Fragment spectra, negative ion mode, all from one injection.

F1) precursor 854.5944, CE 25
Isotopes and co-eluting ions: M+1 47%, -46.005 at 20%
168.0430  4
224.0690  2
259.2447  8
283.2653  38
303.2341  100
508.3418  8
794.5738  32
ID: Level 3: PC 18:0_20:4 | C46H84NO8P | [M+HCOO]-. Retention time: 638 s.
Peaks: m/z 259.2447 C19H31- | m/z 283.2653 C18H35O2- | m/z 303.2341 C20H31O2- | m/z 508.3418 C25H51NO7P- | m/z 794.5738 C45H81NO8P-

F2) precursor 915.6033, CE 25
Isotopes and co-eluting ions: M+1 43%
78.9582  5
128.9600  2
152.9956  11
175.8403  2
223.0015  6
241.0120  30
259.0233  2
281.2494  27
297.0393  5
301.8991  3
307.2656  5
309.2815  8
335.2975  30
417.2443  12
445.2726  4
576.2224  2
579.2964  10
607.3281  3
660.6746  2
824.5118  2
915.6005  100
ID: Head-group and chain ions give phosphatidylinositol: PI 18:1_22:2, C49H89O13P, [M-H]-. Double-bond positions are not determined. Retention time: 638 s.
Peaks: m/z 152.9956 C3H6O5P- | m/z 223.0015 C6H8O7P- | m/z 241.0120 C6H10O8P- | m/z 259.0233 C6H12O9P- | m/z 281.2494 C18H33O2- | m/z 297.0393 C9H14O9P- | m/z 307.2656 C20H35O2- | m/z 309.2815 C20H37O2- | m/z 335.2975 C22H39O2- | m/z 417.2443 C28H33O3- | m/z 445.2726 C23H42O6P- | m/z 579.2964 C27H48O11P- | m/z 607.3281 C29H52O11P- | m/z 915.6005 C49H88O13P- precursor

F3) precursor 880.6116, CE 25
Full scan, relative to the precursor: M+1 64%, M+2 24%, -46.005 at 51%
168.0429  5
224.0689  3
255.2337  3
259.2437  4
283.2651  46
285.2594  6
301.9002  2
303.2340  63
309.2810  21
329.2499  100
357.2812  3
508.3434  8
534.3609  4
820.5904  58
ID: [M+HCOO]- of PC 40:5, C48H86NO8P (rule-based lipid annotation). Retention time: 638 s.
Peaks: m/z 168.0429 C4H11NO4P- | m/z 283.2651 C18H35O2- | m/z 285.2594 C21H33- | m/z 303.2340 C20H31O2- | m/z 309.2810 C20H37O2- | m/z 329.2499 C22H33O2- | m/z 508.3434 C25H51NO7P- | m/z 820.5904 C47H83NO8P-

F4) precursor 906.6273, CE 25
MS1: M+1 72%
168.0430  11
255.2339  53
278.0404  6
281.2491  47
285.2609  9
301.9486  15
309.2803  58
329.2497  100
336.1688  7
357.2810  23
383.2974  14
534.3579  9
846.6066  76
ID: [M+HCOO]- of PC 42:6, C50H88NO8P (rule-based lipid annotation). Retention time: 639 s.
Peaks: m/z 168.0430 C4H11NO4P- | m/z 255.2339 C16H31O2- | m/z 281.2491 C18H33O2- | m/z 309.2803 C20H37O2- | m/z 329.2497 C22H33O2- | m/z 357.2810 C24H37O2- | m/z 383.2974 C26H39O2- | m/z 534.3579 C27H53NO7P- | m/z 846.6066 C49H85NO8P-

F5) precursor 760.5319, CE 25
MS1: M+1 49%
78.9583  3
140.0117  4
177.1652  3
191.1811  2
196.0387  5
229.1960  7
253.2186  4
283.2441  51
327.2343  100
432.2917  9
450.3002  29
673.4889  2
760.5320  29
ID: Ion C44H75NO7P-, likely [M-H]- of C44H76NO7P; structure open. Class: Glycerophospholipids. (p = 0.98). Retention time: 639 s.
Peaks: m/z 196.0387 C5H11NO5P- | m/z 229.1960 C17H25- | m/z 253.2186 C16H29O2- | m/z 283.2441 C21H31- | m/z 327.2343 C22H31O2- | m/z 450.3002 C22H45NO6P- | m/z 760.5320 C44H75NO7P- precursor

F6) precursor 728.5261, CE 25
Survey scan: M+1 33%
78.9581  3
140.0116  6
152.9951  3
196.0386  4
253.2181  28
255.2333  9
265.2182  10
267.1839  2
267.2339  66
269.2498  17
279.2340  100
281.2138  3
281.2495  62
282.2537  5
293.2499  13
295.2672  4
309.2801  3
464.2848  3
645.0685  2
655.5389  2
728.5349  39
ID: PE 17:1_18:1, C40H76NO8P, [M-H]-; phosphatidylethanolamine by its class-specific fragments. Retention time: 640 s.
Peaks: m/z 140.0116 C2H7NO4P- | m/z 196.0386 C5H11NO5P- | m/z 253.2181 C16H29O2- | m/z 255.2333 C16H31O2- | m/z 265.2182 C17H29O2- | m/z 267.2339 C17H31O2- | m/z 269.2498 C17H33O2- | m/z 279.2340 C18H31O2- | m/z 281.2495 C18H33O2- | m/z 293.2499 C19H33O2-

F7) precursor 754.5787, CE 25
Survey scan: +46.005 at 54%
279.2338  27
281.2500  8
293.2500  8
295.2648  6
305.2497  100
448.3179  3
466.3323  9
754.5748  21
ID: Ion C43H81NO7P-, likely [M-H]- of C43H82NO7P; structure open. Class: Glycerophospholipids. (p = 0.96). Retention time: 640 s.
Peaks: m/z 279.2338 C18H31O2- | m/z 281.2500 C18H33O2- | m/z 293.2500 C19H33O2- | m/z 295.2648 C19H35O2- | m/z 305.2497 C20H33O2- | m/z 466.3323 C23H49NO6P- | m/z 754.5748 C43H81NO7P- precursor

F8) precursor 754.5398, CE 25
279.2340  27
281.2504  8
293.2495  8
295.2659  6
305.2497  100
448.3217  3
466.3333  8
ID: Ion C42H77NO8P-, likely [M-H]- of C42H78NO8P; structure open. Class: Glycerophospholipids. (p = 0.97). Retention time: 640 s.
Peaks: m/z 279.2340 C18H31O2- | m/z 281.2504 C18H33O2- | m/z 293.2495 C19H33O2- | m/z 295.2659 C19H35O2- | m/z 305.2497 C20H33O2-

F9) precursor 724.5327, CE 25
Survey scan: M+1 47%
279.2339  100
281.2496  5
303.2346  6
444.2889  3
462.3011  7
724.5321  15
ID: Ion C41H75NO7P-, likely [M-H]- of C41H76NO7P; structure open. Class: Glycerophospholipids. (p = 0.99). Retention time: 640 s.
Peaks: m/z 279.2339 C18H31O2- | m/z 281.2496 C18H33O2- | m/z 303.2346 C20H31O2- | m/z 462.3011 C23H45NO6P- | m/z 724.5321 C41H75NO7P- precursor

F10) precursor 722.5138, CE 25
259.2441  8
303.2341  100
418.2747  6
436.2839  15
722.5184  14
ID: Ion C41H73NO7P-, likely [M-H]- of C41H74NO7P; structure open. Class: Glycerophospholipids. (p = 1.00). Retention time: 640 s.
Peaks: m/z 259.2441 C19H31- | m/z 303.2341 C20H31O2- | m/z 418.2747 C21H41NO5P- | m/z 436.2839 C21H43NO6P- | m/z 722.5184 C41H73NO7P- precursor

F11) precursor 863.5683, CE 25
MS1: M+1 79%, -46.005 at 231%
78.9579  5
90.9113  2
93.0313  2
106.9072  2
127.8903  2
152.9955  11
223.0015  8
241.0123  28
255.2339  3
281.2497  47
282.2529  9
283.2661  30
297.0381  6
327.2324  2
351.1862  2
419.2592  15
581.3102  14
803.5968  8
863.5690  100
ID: Fragments are those of a phosphatidylinositol. Mass fits PI 18:0_18:1, C45H85O13P, as [M-H]-. Retention time: 641 s.
Peaks: m/z 152.9955 C3H6O5P- | m/z 223.0015 C6H8O7P- | m/z 241.0123 C6H10O8P- | m/z 255.2339 C16H31O2- | m/z 281.2497 C18H33O2- | m/z 283.2661 C18H35O2- | m/z 297.0381 C9H14O9P- | m/z 327.2324 C15H36O5P- | m/z 581.3102 C27H50O11P- | m/z 863.5690 C45H84O13P- precursor

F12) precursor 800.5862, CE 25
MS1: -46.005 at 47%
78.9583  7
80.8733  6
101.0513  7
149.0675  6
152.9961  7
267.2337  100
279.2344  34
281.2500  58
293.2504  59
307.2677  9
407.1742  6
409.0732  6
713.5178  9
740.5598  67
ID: Ion formula C44H83NO9P-; adduct and structure open. Class: Glycerophospholipids. (p = 0.99). Retention time: 641 s.
Peaks: m/z 152.9961 C3H6O5P- | m/z 267.2337 C17H31O2- | m/z 279.2344 C18H31O2- | m/z 281.2500 C18H33O2- | m/z 293.2504 C19H33O2-

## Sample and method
Organism or sample type: Homo sapiens
MS platform: ABI Sciex 6600 TripleTOF
Material: Cultured cells
Strain: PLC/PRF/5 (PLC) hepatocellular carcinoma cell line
Genotype: circLARP2 knockout
This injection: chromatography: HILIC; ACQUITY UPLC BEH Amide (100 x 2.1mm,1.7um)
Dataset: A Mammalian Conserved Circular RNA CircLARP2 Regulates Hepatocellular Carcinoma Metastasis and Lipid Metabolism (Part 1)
